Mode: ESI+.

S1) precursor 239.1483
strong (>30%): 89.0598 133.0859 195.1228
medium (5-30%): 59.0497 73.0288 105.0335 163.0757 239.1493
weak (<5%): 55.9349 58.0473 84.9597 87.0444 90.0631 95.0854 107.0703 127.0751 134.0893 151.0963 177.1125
Composition C10H23O6+; not identified further. Likely class: Organooxygen compounds. May be an in-source fragment. (p = 1.00). Retention 3 s.
Annotated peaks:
- 59.0497 C3H7O+
- 73.0288 C3H5O2+
- 89.0598 C4H9O2+
- 105.0335 C7H5O+
- 133.0859 C6H13O3+
- 177.1125 C8H17O4+
- 195.1228 C8H19O5+
- 239.1493 precursor

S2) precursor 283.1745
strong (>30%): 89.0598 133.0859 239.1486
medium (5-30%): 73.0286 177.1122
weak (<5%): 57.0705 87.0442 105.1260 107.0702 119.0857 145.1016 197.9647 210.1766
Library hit: Hexaethylene glycol; C12H26O7; [M+H]+; OCCOCCOCCOCCOCCOCCO. Compound class: Organic oxygen compounds > Organooxygen compounds. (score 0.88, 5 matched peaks). Retention 3 s.
Annotated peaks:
- 87.0442 C4H7O2+
- 89.0598 C4H9O2+ (piece *CCOCCO)
- 133.0859 C6H13O3+ (piece *CCOCCOCCO)
- 177.1122 C8H17O4+ (piece *CCOCCOCCOCCO)
- 239.1486 C10H23O6+

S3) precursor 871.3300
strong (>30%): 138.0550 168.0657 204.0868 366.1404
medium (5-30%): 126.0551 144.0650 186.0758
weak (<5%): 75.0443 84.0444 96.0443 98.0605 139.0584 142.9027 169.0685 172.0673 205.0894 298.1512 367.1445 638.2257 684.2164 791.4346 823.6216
No confident match or formula. Retention 23 s.

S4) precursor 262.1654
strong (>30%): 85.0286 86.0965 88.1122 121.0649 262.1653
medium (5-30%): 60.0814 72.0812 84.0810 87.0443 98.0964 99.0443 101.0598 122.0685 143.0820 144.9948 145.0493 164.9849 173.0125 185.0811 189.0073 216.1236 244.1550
Level 3: CAR 5:0;O | C12H23NO5 | [M+H]+. Retention 29 s.
Annotated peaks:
- 60.0814 C3H10N+
- 72.0812 C4H10N+
- 84.0810 C5H10N+
- 85.0286 C4H5O2+
- 86.0965 C5H12N+
- 87.0443 C4H7O2+
- 88.1122 C5H14N+
- 98.0964 C6H12N+
- 99.0443 C5H7O2+
- 101.0598 C5H9O2+
- 121.0649 C8H9O+
- 145.0493 C6H9O4+
- 185.0811 C9H13O4+
- 216.1236 C10H18NO4+
- 244.1550 C12H22NO4+
- 262.1653 precursor

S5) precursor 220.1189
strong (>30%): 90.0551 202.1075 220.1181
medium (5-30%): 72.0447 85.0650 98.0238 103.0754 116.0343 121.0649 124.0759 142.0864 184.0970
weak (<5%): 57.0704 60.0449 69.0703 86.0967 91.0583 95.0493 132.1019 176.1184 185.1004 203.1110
[M+H]+, C9H17NO5, O=C(O)CCNC(=O)C(O)C(C)(C)CO, pantothenic acid [level 2]. Class: Organic oxygen compounds > Organooxygen compounds. Retention 36 s.
Annotated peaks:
- 57.0704 C4H9+
- 69.0703 C5H9+
- 72.0447 C3H6NO+
- 85.0650 C5H9O+
- 86.0967 C5H12N+
- 90.0551 C3H8NO2+
- 95.0493 C6H7O+
- 98.0238 C4H4NO2+
- 103.0754 C5H11O2+ (piece *C(O)C(C)(C)CO)
- 116.0343 C4H6NO3+ (piece *C(=O)NCCC(=O)O)
- 124.0759 C7H10NO+
- 142.0864 C7H12NO2+
- 184.0970 C9H14NO3+
- 202.1075 C9H16NO4+
- 220.1181 precursor

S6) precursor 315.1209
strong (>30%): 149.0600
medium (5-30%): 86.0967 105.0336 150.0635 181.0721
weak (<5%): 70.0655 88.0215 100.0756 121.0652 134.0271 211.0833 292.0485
Unassigned. Retention 38 s.

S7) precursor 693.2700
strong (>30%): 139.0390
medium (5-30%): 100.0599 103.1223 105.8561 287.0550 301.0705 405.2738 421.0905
No confident match or formula. Retention 39 s.

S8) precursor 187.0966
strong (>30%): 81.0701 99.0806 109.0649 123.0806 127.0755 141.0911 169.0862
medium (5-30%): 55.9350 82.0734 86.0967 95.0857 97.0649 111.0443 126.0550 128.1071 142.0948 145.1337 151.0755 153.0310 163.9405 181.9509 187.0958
Formula only (level 4): ion C9H15O4+; adduct uncertain. Retention 55 s.
Annotated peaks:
- 81.0701 C6H9+
- 95.0857 C7H11+
- 97.0649 C6H9O+
- 99.0806 C6H11O+
- 109.0649 C7H9O+
- 111.0443 C6H7O2+
- 123.0806 C8H11O+
- 127.0755 C7H11O2+
- 141.0911 C8H13O2+
- 151.0755 C9H11O2+
- 169.0862 C9H13O3+
- 187.0958 precursor

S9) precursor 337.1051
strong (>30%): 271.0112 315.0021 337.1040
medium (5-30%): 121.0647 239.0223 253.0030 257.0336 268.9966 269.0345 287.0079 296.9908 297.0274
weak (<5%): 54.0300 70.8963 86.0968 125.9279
Unassigned. Retention 56 s.

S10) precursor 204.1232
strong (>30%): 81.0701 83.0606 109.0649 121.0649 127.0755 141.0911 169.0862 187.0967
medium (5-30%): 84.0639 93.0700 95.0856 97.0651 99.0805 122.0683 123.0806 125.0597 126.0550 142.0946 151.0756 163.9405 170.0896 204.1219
C9H18NO4+; most likely C9H14O4 as [M+NH4]+. No structure assigned. (p = 0.95). Retention 57 s.
Annotated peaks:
- 81.0701 C6H9+
- 93.0700 C7H9+
- 95.0856 C7H11+
- 97.0651 C6H9O+
- 99.0805 C6H11O+
- 109.0649 C7H9O+
- 121.0649 C8H9O+
- 123.0806 C8H11O+
- 125.0597 C7H9O2+
- 127.0755 C7H11O2+
- 141.0911 C8H13O2+
- 151.0756 C9H11O2+
- 169.0862 C9H13O3+
- 187.0967 C9H15O4+
- 204.1219 precursor

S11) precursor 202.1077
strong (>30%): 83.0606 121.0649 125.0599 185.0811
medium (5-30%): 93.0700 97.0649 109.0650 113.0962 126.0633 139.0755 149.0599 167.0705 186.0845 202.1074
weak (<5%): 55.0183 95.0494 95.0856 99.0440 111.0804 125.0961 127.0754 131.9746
C9H16NO4+; most likely C9H12O4 as [M+NH4]+. No structure assigned. (p = 0.93). Retention 59 s.
Annotated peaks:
- 93.0700 C7H9+
- 95.0856 C7H11+
- 97.0649 C6H9O+
- 99.0440 C5H7O2+
- 109.0650 C7H9O+
- 111.0804 C7H11O+
- 113.0962 C7H13O+
- 121.0649 C8H9O+
- 125.0599 C7H9O2+
- 139.0755 C8H11O2+
- 149.0599 C9H9O2+
- 167.0705 C9H11O3+
- 185.0811 C9H13O4+
- 202.1074 precursor

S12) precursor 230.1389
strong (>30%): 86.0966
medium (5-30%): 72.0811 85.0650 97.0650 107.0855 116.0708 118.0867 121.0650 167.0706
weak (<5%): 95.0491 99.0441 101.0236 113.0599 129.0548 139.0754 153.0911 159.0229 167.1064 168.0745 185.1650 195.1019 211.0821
Composition C11H20NO4+; not identified further. (p = 1.00). Retention 59 s.
Possible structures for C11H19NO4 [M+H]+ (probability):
- 3-methyl-2-(5-oxohexanoylamino)butanoic acid, CC(=O)CCCC(=O)NC(C(=O)O)C(C)C 26%
- 4-methyl-2-(4-oxopentanoylamino)pentanoic acid, CC(=O)CCC(=O)NC(CC(C)C)C(=O)O 4%
- CCC(C)C(=O)C(=O)NC(C(=O)O)C(C)C (in silico) 4%
- other 66%
Annotated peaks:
- 72.0811 C4H10N+
- 85.0650 C5H9O+
- 86.0966 C5H12N+
- 97.0650 C6H9O+
- 107.0855 C8H11+
- 113.0599 C6H9O2+
- 116.0708 C5H10NO2+
- 118.0867 C5H12NO2+
- 121.0650 C8H9O+
- 167.0706 C9H11O3+
- 167.1064 C10H15O2+

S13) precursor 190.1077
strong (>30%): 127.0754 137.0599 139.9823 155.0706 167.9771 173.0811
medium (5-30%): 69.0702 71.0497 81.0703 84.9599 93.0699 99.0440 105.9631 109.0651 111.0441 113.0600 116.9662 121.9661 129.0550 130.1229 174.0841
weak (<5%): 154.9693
C8H16NO4+; most likely C8H12O4 as [M+NH4]+. No structure assigned. (p = 0.97). Retention 71 s.
Annotated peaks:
- 69.0702 C5H9+
- 71.0497 C4H7O+
- 81.0703 C6H9+
- 93.0699 C7H9+
- 99.0440 C5H7O2+
- 109.0651 C7H9O+
- 111.0441 C6H7O2+
- 113.0600 C6H9O2+
- 127.0754 C7H11O2+
- 129.0550 C6H9O3+
- 137.0599 C8H9O2+
- 155.0706 C8H11O3+
- 173.0811 C8H13O4+

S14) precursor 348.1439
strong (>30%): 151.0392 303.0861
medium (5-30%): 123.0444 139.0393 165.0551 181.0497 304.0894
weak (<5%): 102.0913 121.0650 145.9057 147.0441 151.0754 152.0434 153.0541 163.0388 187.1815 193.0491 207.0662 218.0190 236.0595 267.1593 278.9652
Composition C18H22NO6+; not identified further. Likely class: Flavonoids. (p = 0.98). Retention 75 s.
Annotated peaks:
- 123.0444 C7H7O2+
- 139.0393 C7H7O3+
- 151.0392 C8H7O3+
- 163.0388 C9H7O3+
- 165.0551 C9H9O3+
- 181.0497 C9H9O4+
- 303.0861 C16H15O6+

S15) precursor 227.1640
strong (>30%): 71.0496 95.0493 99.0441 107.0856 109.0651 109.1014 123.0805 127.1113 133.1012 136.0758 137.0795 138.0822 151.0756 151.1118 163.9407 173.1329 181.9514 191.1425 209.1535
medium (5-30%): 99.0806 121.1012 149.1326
Unassigned. Retention 78 s.

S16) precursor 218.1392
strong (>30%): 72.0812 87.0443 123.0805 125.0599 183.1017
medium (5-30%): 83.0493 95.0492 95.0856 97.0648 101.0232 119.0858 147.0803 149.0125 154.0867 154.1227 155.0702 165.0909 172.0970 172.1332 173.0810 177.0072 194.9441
Composition C10H20NO4+; not identified further. (p = 0.93). Retention 78 s.
Annotated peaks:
- 83.0493 C5H7O+
- 87.0443 C4H7O2+
- 95.0492 C6H7O+
- 95.0856 C7H11+
- 97.0648 C6H9O+
- 101.0232 C4H5O3+
- 119.0858 C9H11+
- 123.0805 C8H11O+
- 125.0599 C7H9O2+
- 147.0803 C10H11O+
- 154.0867 C8H12NO2+
- 154.1227 C9H16NO+
- 155.0702 C8H11O3+
- 165.0909 C10H13O2+
- 172.0970 C8H14NO3+
- 172.1332 C9H18NO2+
- 173.0810 C8H13O4+
- 183.1017 C10H15O3+

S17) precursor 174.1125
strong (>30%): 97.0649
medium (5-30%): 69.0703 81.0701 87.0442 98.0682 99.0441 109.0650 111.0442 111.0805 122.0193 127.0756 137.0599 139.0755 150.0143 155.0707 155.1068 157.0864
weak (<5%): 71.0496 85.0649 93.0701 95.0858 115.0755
C8H16NO3+; most likely C8H12O3 as [M+NH4]+. No structure assigned. (p = 0.97). Retention 79 s.
Annotated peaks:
- 69.0703 C5H9+
- 71.0496 C4H7O+
- 81.0701 C6H9+
- 87.0442 C4H7O2+
- 93.0701 C7H9+
- 95.0858 C7H11+
- 97.0649 C6H9O+
- 99.0441 C5H7O2+
- 109.0650 C7H9O+
- 111.0442 C6H7O2+
- 111.0805 C7H11O+
- 115.0755 C6H11O2+
- 127.0756 C7H11O2+
- 139.0755 C8H11O2+
- 157.0864 C8H13O3+

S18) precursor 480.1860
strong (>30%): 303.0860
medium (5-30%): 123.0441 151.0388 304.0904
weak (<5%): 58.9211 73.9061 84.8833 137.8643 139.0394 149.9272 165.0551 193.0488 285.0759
Unassigned. Retention 81 s.

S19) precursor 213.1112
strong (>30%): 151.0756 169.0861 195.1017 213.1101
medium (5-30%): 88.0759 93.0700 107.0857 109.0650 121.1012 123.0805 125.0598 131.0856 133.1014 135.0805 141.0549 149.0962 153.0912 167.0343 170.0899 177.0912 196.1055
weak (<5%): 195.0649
No confident match or formula. Retention 85 s.

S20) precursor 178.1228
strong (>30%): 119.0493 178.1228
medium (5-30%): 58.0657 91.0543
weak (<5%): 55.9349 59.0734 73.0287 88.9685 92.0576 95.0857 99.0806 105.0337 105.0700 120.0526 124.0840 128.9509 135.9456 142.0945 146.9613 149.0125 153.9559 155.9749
Composition C11H16NO+; not identified further. (p = 1.00). Retention 86 s.
Possible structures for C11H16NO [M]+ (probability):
- (3-formylphenyl)methyl-trimethylazanium, C[N+](C)(C)Cc1cccc(C=O)c1 34%
- (2-formylphenyl)methyl-trimethylazanium, C[N+](C)(C)Cc1ccccc1C=O 27%
- trimethyl(phenacyl)azanium, C[N+](C)(C)CC(=O)c1ccccc1 16%
- (4-formylphenyl)methyl-trimethylazanium, C[N+](C)(C)Cc1ccc(C=O)cc1 4%
- other 19%
Annotated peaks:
- 58.0657 C3H8N+
- 91.0543 C7H7+
- 105.0700 C8H9+
- 119.0493 C8H7O+
- 178.1228 precursor

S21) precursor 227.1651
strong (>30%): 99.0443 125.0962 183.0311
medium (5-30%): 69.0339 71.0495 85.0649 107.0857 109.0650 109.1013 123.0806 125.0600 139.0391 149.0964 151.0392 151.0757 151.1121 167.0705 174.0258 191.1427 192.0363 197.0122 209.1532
C13H23O3+; most likely C13H22O3 as [M+H]+. No structure assigned. (p = 0.99). Retention 95 s.
Annotated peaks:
- 69.0339 C4H5O+
- 71.0495 C4H7O+
- 85.0649 C5H9O+
- 99.0443 C5H7O2+
- 107.0857 C8H11+
- 109.0650 C7H9O+
- 109.1013 C8H13+
- 123.0806 C8H11O+
- 125.0600 C7H9O2+
- 125.0962 C8H13O+
- 149.0964 C10H13O+
- 151.1121 C10H15O+
- 191.1427 C13H19O+
- 209.1532 C13H21O2+

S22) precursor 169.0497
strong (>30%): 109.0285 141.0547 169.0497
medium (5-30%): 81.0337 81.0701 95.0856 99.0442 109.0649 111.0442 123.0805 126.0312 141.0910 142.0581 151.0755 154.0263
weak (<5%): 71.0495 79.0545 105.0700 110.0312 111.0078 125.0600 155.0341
C8H9O4+; most likely C8H8O4 as [M+H]+. No structure assigned. (p = 0.81). Retention 101 s.
Possible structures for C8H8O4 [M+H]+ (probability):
- 2,6-Dimethoxyquinone, COC1=CC(=O)C=C(OC)C1=O 30%
- 2,5-Dimethoxy-1,4-benzoquinone, COC1=CC(=O)C(OC)=CC1=O 17%
- 4,5-dimethoxycyclohexa-3,5-diene-1,2-dione, COC1=CC(=O)C(=O)C=C1OC 9%
- 3,5-dimethoxycyclohexa-3,5-diene-1,2-dione, COC1=CC(=O)C(=O)C(OC)=C1 5%
- other 39%
Annotated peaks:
- 81.0337 C5H5O+
- 81.0701 C6H9+
- 99.0442 C5H7O2+
- 109.0285 C6H5O2+
- 111.0442 C6H7O2+
- 125.0600 C7H9O2+
- 126.0312 C6H6O3+•
- 141.0547 C7H9O3+
- 169.0497 precursor

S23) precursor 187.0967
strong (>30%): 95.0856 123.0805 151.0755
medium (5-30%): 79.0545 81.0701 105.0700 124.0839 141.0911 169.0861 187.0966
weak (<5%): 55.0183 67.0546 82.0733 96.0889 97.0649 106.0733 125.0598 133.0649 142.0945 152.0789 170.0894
Composition C9H15O4+; not identified further. (p = 1.00). Retention 104 s.
Annotated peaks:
- 79.0545 C6H7+
- 81.0701 C6H9+
- 95.0856 C7H11+
- 105.0700 C8H9+
- 123.0805 C8H11O+
- 141.0911 C8H13O2+
- 151.0755 C9H11O2+
- 169.0861 C9H13O3+
- 187.0966 precursor

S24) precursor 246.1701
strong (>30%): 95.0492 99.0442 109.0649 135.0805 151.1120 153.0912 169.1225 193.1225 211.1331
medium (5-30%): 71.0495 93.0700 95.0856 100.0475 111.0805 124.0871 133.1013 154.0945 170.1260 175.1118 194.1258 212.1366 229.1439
C12H24NO4+; most likely C12H20O4 as [M+NH4]+. No structure assigned. (p = 0.97). Retention 104 s.
Annotated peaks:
- 71.0495 C4H7O+
- 93.0700 C7H9+
- 95.0492 C6H7O+
- 95.0856 C7H11+
- 99.0442 C5H7O2+
- 109.0649 C7H9O+
- 111.0805 C7H11O+
- 133.1013 C10H13+
- 135.0805 C9H11O+
- 151.1120 C10H15O+
- 153.0912 C9H13O2+
- 169.1225 C10H17O2+
- 175.1118 C12H15O+
- 193.1225 C12H17O2+
- 211.1331 C12H19O3+
- 229.1439 C12H21O4+

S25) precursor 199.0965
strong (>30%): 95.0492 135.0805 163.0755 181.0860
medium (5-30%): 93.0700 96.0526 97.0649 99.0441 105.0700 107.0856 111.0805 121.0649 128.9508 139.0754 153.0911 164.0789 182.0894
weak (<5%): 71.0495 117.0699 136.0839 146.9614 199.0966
Level 3: related to the [M+H]+ ion of a known compound, CC=CC(CC(=O)O)CC(=O)O, with +C2H2 (+26.0157 Da). Likely C10H14O4, observed as [M+H]+. The scaffold is a hypothesis. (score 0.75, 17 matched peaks). Retention 106 s.
Annotated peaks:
- 95.0492 C6H7O+
- 105.0700 C8H9+
- 107.0856 C8H11+
- 111.0805 C7H11O+
- 117.0699 C9H9+
- 121.0649 C8H9O+
- 135.0805 C9H11O+
- 139.0754 C8H11O2+
- 153.0911 C9H13O2+
- 163.0755 C10H11O2+
- 181.0860 C10H13O3+
- 199.0966 precursor

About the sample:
Organism: Homo sapiens
MS platform: Q Exactive
Extract: ethanol-water (9:1)
Time: day 6
Material: feces
Method: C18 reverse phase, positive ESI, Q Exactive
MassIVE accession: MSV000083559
